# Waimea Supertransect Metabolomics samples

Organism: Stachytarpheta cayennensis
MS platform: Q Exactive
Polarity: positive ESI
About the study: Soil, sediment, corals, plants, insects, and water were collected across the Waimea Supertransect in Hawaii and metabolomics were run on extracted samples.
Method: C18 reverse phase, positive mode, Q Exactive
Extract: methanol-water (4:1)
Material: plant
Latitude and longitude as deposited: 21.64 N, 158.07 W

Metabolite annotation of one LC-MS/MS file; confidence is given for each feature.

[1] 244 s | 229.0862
    81.0341[13] = C5H5O+
    85.0290[23] = C4H5O2+
    91.0549[19] = C7H7+
    105.0704[13] = C8H9+
    115.0395[13] = C5H7O3+
    115.0547[13] = C9H7+
    117.0702[15] = C9H9+
    129.0702[16] = C10H9+
    131.0859[22] = C10H11+ (C4H2O3 lost)
    137.0594[29] = C8H9O2+ (C6H4O lost)
    141.0699[30] = C11H9+ (C3H4O3 lost)
    143.0858[13] = C11H11+ (C3H2O3 lost)
    145.0649[20] = C10H9O+ (C4H4O2 lost)
    147.1170[13]
    155.0855[44] = C12H11+ (C2H2O3 lost)
    159.0808[16] = C11H11O+ (C3H2O2 lost)
    165.0702[19] = C13H9+ (CH2O2 + H2O lost)
    169.0649[27] = C12H9O+ (C2H4O2 lost)
    169.1015[54]
    173.0966[17] = C12H13O+ (C2O2 lost)
    183.0805[42] = C13H11O+ (CH2O2 lost)
    183.1167[21]
    187.0751[29] = C12H11O2+ (C2H2O lost)
    187.1122[14]
    201.0908[33] = C13H13O2+ (CO lost)
    201.1272[12]
    211.1122[15]
    229.0860[100] = C14H13O3+ (precursor)
Ion formula C14H13O3+; adduct and structure open. Confidence 0.99.

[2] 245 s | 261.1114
    81.0705[19] = C6H9+
    91.0547[38] = C7H7+
    93.0703[16] = C7H9+
    95.0497[18] = C6H7O+
    97.0291[15] = C5H5O2+
    105.0704[15] = C8H9+
    107.0495[21] = C7H7O+
    109.0653[14] = C7H9O+
    117.0702[32] = C9H9+
    119.0858[16] = C9H11+
    129.0700[27] = C10H9+
    131.0855[21] = C10H11+
    133.0651[17] = C9H9O+
    141.0693[37] = C11H9+
    145.0649[27] = C10H9O+
    145.1015[21] = C11H13+
    155.0855[49] = C12H11+
    159.0803[27] = C11H11O+
    169.1013[17] = C13H13+ (C2H4O4 lost)
    173.0957[31] = C12H13O+ (C3H4O3 lost)
    183.0809[25] = C13H11O+ (C2H6O3 lost)
    187.0759[18] = C12H11O2+ (C3H6O2 lost)
    187.1123[17] = C13H15O+ (C2H2O3 lost)
    201.0914[39] = C13H13O2+ (C2H4O2 lost)
    215.1077[25] = C14H15O2+ (CH2O2 lost)
    237.9088[23]
    243.1020[25] = C15H15O3+ (H2O lost)
    261.1112[100] = C15H17O4+ (precursor)
Ion formula C15H17O4+; adduct and structure open. Confidence 0.98.

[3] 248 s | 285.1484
    91.0548[19] = C7H7+
    109.0652[16] = C7H9O+
    117.0703[19] = C9H9+
    129.0701[22] = C10H9+
    141.0701[22] = C11H9+
    143.0857[21] = C11H11+
    155.0857[24] = C12H11+
    167.0858[14] = C13H11+
    169.1011[29] = C13H13+
    179.0854[20] = C14H11+
    181.1011[16] = C14H13+
    183.0804[20] = C13H11O+
    183.1165[17] = C14H15+
    185.0970[14] = C13H13O+
    187.1121[16] = C13H15O+ (C5H6O2 lost)
    193.1017[13] = C15H13+ (C3H8O3 lost)
    197.0964[22] = C14H13O+ (C4H8O2 lost)
    197.1324[16] = C15H17+ (C3H4O3 lost)
    207.1173[31] = C16H15+ (C2H6O3 lost)
    211.1123[13] = C15H15O+ (C3H6O2 lost)
    221.1341[17]
    225.1276[40] = C16H17O+ (C2H4O2 lost)
    229.1227[13] = C15H17O2+ (C3H4O lost)
    239.1432[20] = C17H19O+ (CH2O2 lost)
    243.1383[26] = C16H19O2+ (C2H2O lost)
    257.1536[14] = C17H21O2+ (CO lost)
    267.1376[37] = C18H19O2+ (H2O lost)
    285.1487[100] = C18H21O3+ (precursor)
Ion formula C18H21O3+; adduct and structure open. Confidence 0.99.

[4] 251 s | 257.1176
    91.0546[11] = C7H7+
    93.0707[9] = C7H9+
    129.0702[14] = C10H9+
    131.0856[13] = C10H11+
    141.0699[29] = C11H9+
    143.0855[15] = C11H11+
    145.0655[10] = C10H9O+
    154.0784[12] = C12H10+•
    155.0857[36] = C12H11+
    159.0809[12] = C11H11O+ (C5H6O2 lost)
    168.0580[10] = C12H8O+•
    168.0941[11] = C13H12+•
    169.0648[25] = C12H9O+ (C4H8O2 lost)
    169.1011[44] = C13H13+ (C3H4O3 lost)
    179.0853[12] = C14H11+ (C2H6O3 lost)
    182.0726[12] = C13H10O+•
    183.0806[20] = C13H11O+ (C3H6O2 lost)
    183.1168[25] = C14H15+ (C2H2O3 lost)
    187.0763[10] = C12H11O2+ (C4H6O lost)
    193.1021[10] = C15H13+ (CH2O2 + H2O lost)
    197.0964[83] = C14H13O+ (C2H4O2 lost)
    197.1340[10]
    211.1117[33] = C15H15O+ (CH2O2 lost)
    213.0901[23]
    215.1069[26] = C14H15O2+ (C2H2O lost)
    229.1223[20] = C15H17O2+ (CO lost)
    239.1073[18] = C16H15O2+ (H2O lost)
    257.1183[100] = C16H17O3+ (precursor)
Ion formula C16H17O3+; adduct and structure open. Confidence 1.00.

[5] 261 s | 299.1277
    91.0547[25] = C7H7+
    109.0652[67] = C7H9O+
    121.0650[20] = C8H9O+
    128.0623[30] = C10H8+•
    129.0700[31] = C10H9+
    141.0698[29] = C11H9+
    145.0648[20] = C10H9O+
    147.0440[30] = C9H7O2+
    153.0698[30] = C12H9+
    155.0856[33] = C12H11+
    157.0647[18] = C11H9O+
    159.0804[22] = C11H11O+
    169.1012[39] = C13H13+
    181.0647[20] = C13H9O+
    183.0807[23] = C13H11O+
    183.1164[20] = C14H15+
    193.1012[19] = C15H13+
    197.0961[20] = C14H13O+
    201.0910[18] = C13H13O2+ (C5H6O2 lost)
    211.1117[31] = C15H15O+ (C3H4O3 lost)
    227.0703[85] = C14H11O3+ (C4H8O lost)
    229.1223[19] = C15H17O2+ (C3H2O2 lost)
    239.1065[26] = C16H15O2+ (C2H4O2 lost)
    253.1223[28] = C17H17O2+ (CH2O2 lost)
    257.1168[20] = C16H17O3+ (C2H2O lost)
    271.1325[27] = C17H19O3+ (CO lost)
    281.1169[24] = C18H17O3+ (H2O lost)
    299.1277[100] = C18H19O4+ (precursor)
Ion formula C18H19O4+; adduct and structure open. Confidence 1.00.

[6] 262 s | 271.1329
    91.0548[12] = C7H7+
    105.0702[13] = C8H9+
    109.1016[11] = C8H13+
    129.0703[15] = C10H9+
    131.0856[18] = C10H11+
    141.0697[15] = C11H9+
    143.0861[11] = C11H11+
    145.0647[11] = C10H9O+
    155.0857[37] = C12H11+
    159.0806[12] = C11H11O+
    169.1012[46] = C13H13+
    171.0802[14] = C12H11O+
    173.0962[17] = C12H13O+ (C5H6O2 lost)
    183.0807[14] = C13H11O+ (C4H8O2 lost)
    183.1168[23] = C14H15+ (C3H4O3 lost)
    185.0967[10] = C13H13O+ (C4H6O2 lost)
    187.1124[17] = C13H15O+ (C4H4O2 lost)
    197.0959[12] = C14H13O+ (C3H6O2 lost)
    201.0915[16] = C13H13O2+ (C4H6O lost)
    211.1120[33] = C15H15O+ (C2H4O2 lost)
    211.1482[30]
    225.1291[11]
    225.1635[10]
    229.1225[45] = C15H17O2+ (C2H2O lost)
    243.1382[14] = C16H19O2+ (CO lost)
    243.1755[13]
    253.1216[14]
    271.1333[100] = C17H19O3+ (precursor)
Ion formula C17H19O3+; adduct and structure open. Confidence 1.00. Co-elutes with 5, which gives this ion as a fragment: possibly formed in the source.

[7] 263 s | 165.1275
    79.0549[3] = C6H7+ (C5H10O lost)
    81.0341[1] = C5H5O+ (C6H12 lost)
    81.0705[6] = C6H9+ (C5H8O lost)
    83.0499[1]
    83.0861[2]
    91.0547[3] = C7H7+ (C4H10O lost)
    93.0704[2] = C7H9+ (C4H8O lost)
    95.0497[84] = C6H7O+ (C5H10 lost)
    95.0860[4] = C7H11+ (C4H6O lost)
    105.0703[5] = C8H9+ (C3H8O lost)
    107.0607[1]
    107.0859[11] = C8H11+ (C3H6O lost)
    109.0652[25] = C7H9O+ (C4H8 lost)
    109.1016[1] = C8H13+ (C3H4O lost)
    119.0858[4] = C9H11+ (C2H6O lost)
    121.1014[2] = C9H13+ (C2H4O lost)
    123.0446[1]
    123.0808[1] = C8H11O+ (C3H6 lost)
    123.1170[2]
    137.0598[3]
    137.0960[1] = C9H13O+ (C2H4 lost)
    137.1326[2]
    142.0255[1]
    147.0807[1]
    147.1169[12] = C11H15+ (H2O lost)
    165.1275[100] = C11H17O+ (precursor)
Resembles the [M+H]+ spectrum of Cashmeran (CC1C(C)(C)C2=C(C(=O)CCC2)C1(C)C, m/z 207.1743); the precursor differs by -C3H6. Likely C11H16O, observed as [M+H]+. The link is tentative.

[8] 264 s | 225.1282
    81.0704[6] = C6H9+
    91.0549[5] = C7H7+
    93.0703[5] = C7H9+
    105.0703[5] = C8H9+
    109.0651[6] = C7H9O+
    109.1017[7] = C8H13+
    121.1016[5] = C9H13+
    129.0700[7] = C10H9+ (C6H8O lost)
    141.0699[11] = C11H9+ (C5H8O lost)
    143.0857[6] = C11H11+ (C5H6O lost)
    149.0961[5] = C10H13O+ (C6H4 lost)
    155.0856[17] = C12H11+ (C4H6O lost)
    165.0700[12] = C13H9+ (C3H8O lost)
    165.1272[4]
    167.0854[5] = C13H11+ (C3H6O lost)
    169.0649[4] = C12H9O+ (C4H8 lost)
    169.1013[14] = C13H13+ (C3H4O lost)
    179.0855[18] = C14H11+ (C2H6O lost)
    181.0646[5] = C13H9O+ (C3H8 lost)
    181.1007[5] = C14H13+ (C2H4O lost)
    183.0806[20] = C13H11O+ (C3H6 lost)
    183.1163[7] = C14H15+ (C2H2O lost)
    196.0885[15] = C14H12O+•
    197.0962[13] = C14H13O+ (C2H4 lost)
    197.1327[12] = C15H17+ (CO lost)
    207.1171[12] = C16H15+ (H2O lost)
    207.1381[9]
    225.1275[100] = C16H17O+ (precursor)
Ion formula C16H17O+; adduct and structure open. Confidence 1.00.

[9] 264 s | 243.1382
    91.0549[22] = C7H7+
    105.0702[18] = C8H9+
    107.0495[12] = C7H7O+
    117.0701[18] = C9H9+
    129.0701[27] = C10H9+
    131.0856[13] = C10H11+
    133.0649[13] = C9H9O+
    141.0699[28] = C11H9+
    143.0855[16] = C11H11+
    145.0647[24] = C10H9O+ (C6H10O lost)
    145.1012[59] = C11H13+ (C5H6O2 lost)
    155.0855[48] = C12H11+ (C4H8O2 lost)
    159.0808[17] = C11H11O+ (C5H8O lost)
    169.1012[26] = C13H13+ (C3H6O2 lost)
    173.0964[19] = C12H13O+ (C4H6O lost)
    179.0850[13] = C14H11+ (C2H8O2 lost)
    183.0809[28] = C13H11O+ (C3H8O lost)
    183.1170[28] = C14H15+ (C2H4O2 lost)
    187.1115[15] = C13H15O+ (C3H4O lost)
    197.0959[26] = C14H13O+ (C2H6O lost)
    197.1328[18] = C15H17+ (CH2O2 lost)
    199.1116[10] = C14H15O+ (C2H4O lost)
    201.0912[17] = C13H13O2+ (C3H6 lost)
    215.1067[21] = C14H15O2+ (C2H4 lost)
    215.1428[16] = C15H19O+ (CO lost)
    225.0919[17]
    225.1275[21] = C16H17O+ (H2O lost)
    243.1383[100] = C16H19O2+ (precursor)
Ion formula C16H19O2+; adduct and structure open. Confidence 0.99.

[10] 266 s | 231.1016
    91.0548[1]
    105.0703[1]
    115.0542[1]
    117.0701[1]
    128.0622[3]
    129.0700[3] = C10H9+
    133.0649[1]
    141.0698[1]
    143.0856[5] = C11H11+ (C3H4O3 lost)
    145.0648[3] = C10H9O+ (C4H6O2 lost)
    146.0724[1]
    153.0699[1]
    157.0649[1]
    157.1011[1]
    158.0727[3]
    161.0959[1]
    167.0857[1]
    170.0733[1]
    171.0805[36] = C12H11O+ (C2H4O2 lost)
    172.0882[4] = C12H12O+•
    185.0963[4] = C13H13O+ (CH2O2 lost)
    187.1116[1]
    189.0547[1]
    189.0908[3] = C12H13O2+ (C2H2O lost)
    203.1060[1]
    213.0910[11] = C14H13O2+ (H2O lost)
    231.1016[100] = C14H15O3+ (precursor)
Ion formula C14H15O3+; adduct and structure open. Confidence 1.00.

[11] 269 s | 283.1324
    91.0548[18] = C7H7+
    109.0652[19] = C7H9O+
    115.0544[10] = C9H7+
    117.0701[12] = C9H9+
    128.0622[11] = C10H8+•
    129.0700[15] = C10H9+
    141.0698[18] = C11H9+
    145.0648[10] = C10H9O+
    153.0699[12] = C12H9+
    155.0856[10] = C12H11+
    165.0699[22] = C13H9+
    166.0777[13] = C13H10+•
    167.0856[34] = C13H11+
    171.0804[13] = C12H11O+
    179.0854[11] = C14H11+
    181.1011[21] = C14H13+
    185.0965[10] = C13H13O+ (C5H6O2 lost)
    195.0805[10] = C14H11O+ (C4H8O2 lost)
    195.1169[18] = C15H15+ (C3H4O3 lost)
    199.0753[14] = C13H11O2+ (C5H8O lost)
    205.1016[10] = C16H13+ (C2H6O3 lost)
    209.0961[11] = C15H13O+ (C3H6O2 lost)
    223.1118[36] = C16H15O+ (C2H4O2 lost)
    237.1274[13] = C17H17O+ (CH2O2 lost)
    241.1223[20] = C16H17O2+ (C2H2O lost)
    255.1378[13] = C17H19O2+ (CO lost)
    265.1223[13] = C18H17O2+ (H2O lost)
    283.1326[100] = C18H19O3+ (precursor)
Ion formula C18H19O3+; adduct and structure open. Confidence 0.99.

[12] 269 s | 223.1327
    79.0548[10] = C6H7+
    81.0706[9] = C6H9+
    85.0290[11] = C4H5O2+
    91.0549[9] = C7H7+
    93.0704[31] = C7H9+
    95.0496[11] = C6H7O+
    95.0860[8] = C7H11+
    105.0703[9] = C8H9+
    107.0860[51] = C8H11+
    109.1015[8] = C8H13+
    117.0699[7] = C9H9+
    119.0858[12] = C9H11+
    121.0651[14] = C8H9O+
    121.1014[11] = C9H13+
    135.0807[6] = C9H11O+ (C4H8O2 lost)
    135.1170[100] = C10H15+ (C3H4O3 lost)
    137.0962[11] = C9H13O+ (C4H6O2 lost)
    145.1012[16] = C11H13+ (C2H6O3 lost)
    147.0804[13] = C10H11O+ (C3H8O2 lost)
    159.1170[8] = C12H15+ (CH2O2 + H2O lost)
    163.1117[47] = C11H15O+ (C2H4O2 lost)
    165.0911[22] = C10H13O2+ (C3H6O lost)
    177.1273[13] = C12H17O+ (CH2O2 lost)
    181.1226[14] = C11H17O2+ (C2H2O lost)
    187.1113[6] = C13H15O+ (2 H2O lost)
    205.0858[8]
    205.1220[16] = C13H17O2+ (H2O lost)
    223.1333[44] = C13H19O3+ (precursor)
C13H19O3+; most likely C13H18O3 as [M+H]+. No structure assigned. Confidence 0.79.

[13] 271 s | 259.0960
    95.0496[37] = C6H7O+
    105.0703[6] = C8H9+
    109.0287[4]
    123.0442[14] = C7H7O2+
    124.0521[100] = C7H8O2+•
    128.0622[10]
    129.0699[10] = C10H9+
    133.0649[17] = C9H9O+
    137.0595[4]
    142.0778[5]
    143.0856[12] = C11H11+
    145.0651[5] = C10H9O+
    153.0698[6] = C12H9+
    157.0649[8] = C11H9O+
    157.1011[5] = C12H13+
    167.0856[4] = C13H11+ (C2H4O4 lost)
    171.0804[22] = C12H11O+ (C3H4O3 lost)
    181.0648[6] = C13H9O+ (C2H6O3 lost)
    185.0960[8] = C13H13O+ (C2H2O3 lost)
    189.0907[6] = C12H13O2+ (C3H2O2 lost)
    195.0806[4] = C14H11O+ (CH2O2 + H2O lost)
    199.0754[17] = C13H11O2+ (C2H4O2 lost)
    213.0908[8] = C14H13O2+ (CH2O2 lost)
    217.0860[6] = C13H13O3+ (C2H2O lost)
    231.1013[4]
    241.0858[6] = C15H13O3+ (H2O lost)
    241.1219[4]
    259.0966[40] = C15H15O4+ (precursor)
Ion formula C15H15O4+; adduct and structure open. Confidence 1.00.

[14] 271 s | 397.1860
    79.0549[12] = C6H7+
    81.0341[14] = C5H5O+
    81.0705[12] = C6H9+
    87.0446[22] = C4H7O2+
    91.0547[6] = C7H7+
    93.0703[5] = C7H9+
    95.0496[10] = C6H7O+
    97.0654[7] = C6H9O+
    99.0444[8] = C5H7O2+
    107.0496[7] = C7H7O+
    109.0651[15] = C7H9O+
    111.0443[12] = C6H7O2+
    115.0393[94] = C5H7O3+
    121.0286[15] = C7H5O2+
    123.0443[7] = C7H7O2+
    123.0806[9] = C8H11O+
    125.0599[10] = C7H9O2+
    135.0441[8] = C8H7O2+
    135.0805[6] = C9H11O+
    137.0598[10] = C8H9O2+
    151.0753[7] = C9H11O2+
    153.0547[38] = C8H9O3+
    157.0499[6] = C7H9O4+
    181.0496[100] = C9H9O4+
    197.0808[7] = C10H13O4+
    211.0965[7] = C11H15O4+
    213.0753[7] = C10H13O5+
    227.0907[10]
C20H29O8+; most likely C20H28O8 as [M+H]+. No structure assigned. Confidence 0.86.

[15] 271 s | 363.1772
    79.0548[5] = C6H7+
    81.0705[5] = C6H9+
    87.0446[7] = C4H7O2+
    91.0548[5] = C7H7+
    93.0702[6] = C7H9+
    95.0496[7] = C6H7O+
    97.0653[5] = C6H9O+
    107.0495[10] = C7H7O+
    109.0652[8] = C7H9O+
    109.1017[5] = C8H13+
    115.0393[25] = C5H7O3+
    121.0289[8] = C7H5O2+
    121.0652[5] = C8H9O+
    131.0856[4] = C10H11+
    134.0341[9]
    149.0959[4] = C10H13O+
    159.0809[6] = C11H11O+
    177.1277[5] = C12H17O+
    181.0498[7] = C9H9O4+
    195.0035[6]
    205.1221[10] = C13H17O2+
    207.0636[5] = C9H12NaO4+
    233.0797[4] = C11H14NaO4+
    275.0889[44] = C13H16NaO5+ (C5H12O lost)
    289.1050[15] = C14H18NaO5+ (C4H10O lost)
    325.1393[11]
    345.1684[10] = C18H26NaO5+ (H2O lost)
    363.1781[100] = C18H28NaO6+ (precursor)
C18H28NaO6+; most likely C18H28O6 as [M+Na]+. No structure assigned. Confidence 0.94.

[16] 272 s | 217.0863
    91.0548[22] = C7H7+
    97.0290[14] = C5H5O2+
    105.0701[10] = C8H9+
    111.0444[22] = C6H7O2+
    115.0543[8] = C9H7+
    117.0702[6] = C9H9+
    119.0860[6] = C9H11+ (C4H2O3 lost)
    125.0233[6] = C6H5O3+ (C7H8 lost)
    128.0622[40] = C10H8+•
    129.0555[9] = C6H9O3+ (C7H4 lost)
    129.0701[47] = C10H9+ (C3H4O3 lost)
    133.0648[7] = C9H9O+ (C4H4O2 lost)
    133.1012[6] = C10H13+ (C3O3 lost)
    143.0340[6]
    143.0856[28] = C11H11+ (C2H2O3 lost)
    145.0647[7] = C10H9O+ (C3H4O2 lost)
    147.0806[13] = C10H11O+ (C3H2O2 lost)
    153.0698[6] = C12H9+ (CH2O2 + H2O lost)
    157.0647[12] = C11H9O+ (C2H4O2 lost)
    157.1015[8]
    161.0601[8] = C10H9O2+ (C3H4O lost)
    161.0958[9] = C11H13O+ (C2O2 lost)
    171.0804[32] = C12H11O+ (CH2O2 lost)
    175.0755[33] = C11H11O2+ (C2H2O lost)
    189.0911[43] = C12H13O2+ (CO lost)
    199.0758[7] = C13H11O2+ (H2O lost)
    199.1114[6]
    217.0861[100] = C13H13O3+ (precursor)
Ion formula C13H13O3+; adduct and structure open. Confidence 1.00.

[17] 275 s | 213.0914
    79.0549[3] = C6H7+
    85.0291[3] = C4H5O2+
    91.0547[4] = C7H7+
    105.0338[3] = C7H5O+
    115.0545[17] = C9H7+ (C5H6O2 lost)
    128.0621[12] = C10H8+•
    129.0701[18] = C10H9+ (C4H4O2 lost)
    139.0390[4]
    141.0697[7] = C11H9+ (C3H4O2 lost)
    142.0784[6] = C11H10+•
    143.0489[5] = C10H7O+ (C4H6O lost)
    143.0856[16] = C11H11+ (C3H2O2 lost)
    152.0620[7] = C12H8+•
    153.0548[7]
    153.0699[18] = C12H9+ (C2H4O2 lost)
    155.0856[3] = C12H11+ (C2H2O2 lost)
    157.0647[17] = C11H9O+ (C3H4O lost)
    157.1013[12] = C12H13+ (C2O2 lost)
    165.0703[5] = C13H9+ (CH4O2 lost)
    167.0856[33] = C13H11+ (CH2O2 lost)
    169.0646[11] = C12H9O+ (C2H4O lost)
    170.0723[4] = C12H10O+•
    171.0806[31] = C12H11O+ (C2H2O lost)
    181.0495[16]
    185.0600[3] = C12H9O2+ (C2H4 lost)
    185.0961[32] = C13H13O+ (CO lost)
    195.0803[9] = C14H11O+ (H2O lost)
    213.0911[100] = C14H13O2+ (precursor)
Ion formula C14H13O2+; adduct and structure open. Confidence 1.00.

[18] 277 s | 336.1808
    79.0549[48] = C6H7+
    81.0705[30] = C6H9+
    83.0861[46] = C6H11+
    91.0547[52] = C7H7+
    93.0704[81] = C7H9+
    95.0496[21] = C6H7O+
    95.0860[36] = C7H11+
    97.0289[10] = C5H5O2+
    97.0652[12] = C6H9O+
    105.0702[14] = C8H9+
    107.0859[25] = C8H11+
    109.0652[10] = C7H9O+
    109.1015[100] = C8H13+
    111.0807[52] = C7H11O+
    117.0701[14] = C9H9+
    119.0857[28] = C9H11+
    123.0442[10] = C7H7O2+
    128.0621[10] = C10H8+•
    129.0699[18] = C10H9+
    137.0961[29] = C9H13O+
    141.0698[10] = C11H9+
    143.0856[21] = C11H11+
    145.0649[11] = C10H9O+
    157.1011[11] = C12H13+
    171.0804[11] = C12H11O+
    175.0390[13] = C10H7O3+
    181.1010[11] = C14H13+
    301.1434[15] = C18H21O4+ (H2O + NH3 lost)
C18H26NO5+; most likely C18H22O5 as [M+NH4]+. No structure assigned. Confidence 0.94.

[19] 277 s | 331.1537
    79.0548[6] = C6H7+
    81.0704[9] = C6H9+
    83.0497[6] = C5H7O+
    87.0445[7] = C4H7O2+
    91.0547[9] = C7H7+
    93.0702[6] = C7H9+
    95.0496[9] = C6H7O+
    107.0494[7] = C7H7O+
    109.0651[11] = C7H9O+
    115.0393[34] = C5H7O3+
    117.0706[6] = C9H9+
    129.0699[6] = C10H9+
    131.0857[6] = C10H11+
    145.0646[7] = C10H9O+
    155.0858[6] = C12H11+
    159.0806[6] = C11H11O+
    169.1013[7] = C13H13+
    197.0956[6] = C14H13O+
    201.0916[6] = C13H13O2+
    211.1116[8] = C15H15O+
    233.0811[10] = C13H13O4+ (C6H10O lost)
    245.0801[6]
    261.0756[33] = C14H13O5+ (C5H10 lost)
    271.1334[7] = C17H19O3+ (C2H4O2 lost)
    299.1277[15] = C18H19O4+ (CH4O lost)
    313.1433[12] = C19H21O4+ (H2O lost)
    313.1790[17]
    331.1531[100] = C19H23O5+ (precursor)
Ion formula C19H23O5+; adduct and structure open. Confidence 0.97.

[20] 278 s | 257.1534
    91.0546[12] = C7H7+
    105.0702[8] = C8H9+
    117.0701[10] = C9H9+
    119.0858[9] = C9H11+
    129.0702[12] = C10H9+
    131.0862[11] = C10H11+
    141.0699[21] = C11H9+
    143.0855[17] = C11H11+
    145.1012[11] = C11H13+
    155.0854[36] = C12H11+
    157.1013[12] = C12H13+
    159.0807[9] = C11H11O+ (C6H10O lost)
    169.1013[31] = C13H13+ (C4H8O2 lost)
    173.0964[9] = C12H13O+ (C5H8O lost)
    179.0859[8] = C14H11+ (C3H10O2 lost)
    183.0809[9] = C13H11O+ (C4H10O lost)
    183.1168[13] = C14H15+ (C3H6O2 lost)
    185.0967[9] = C13H13O+ (C4H8O lost)
    187.1122[8] = C13H15O+ (C4H6O lost)
    195.1171[10] = C15H15+ (C2H6O2 lost)
    197.0963[31] = C14H13O+ (C3H8O lost)
    197.1325[44] = C15H17+ (C2H4O2 lost)
    211.1123[15] = C15H15O+ (C2H6O lost)
    215.1071[15] = C14H15O2+ (C3H6 lost)
    215.1434[12] = C15H19O+ (C2H2O lost)
    229.1227[9] = C15H17O2+ (C2H4 lost)
    239.1447[12] = C17H19O+ (H2O lost)
    257.1537[100] = C17H21O2+ (precursor)
Ion formula C17H21O2+; adduct and structure open. Confidence 1.00.
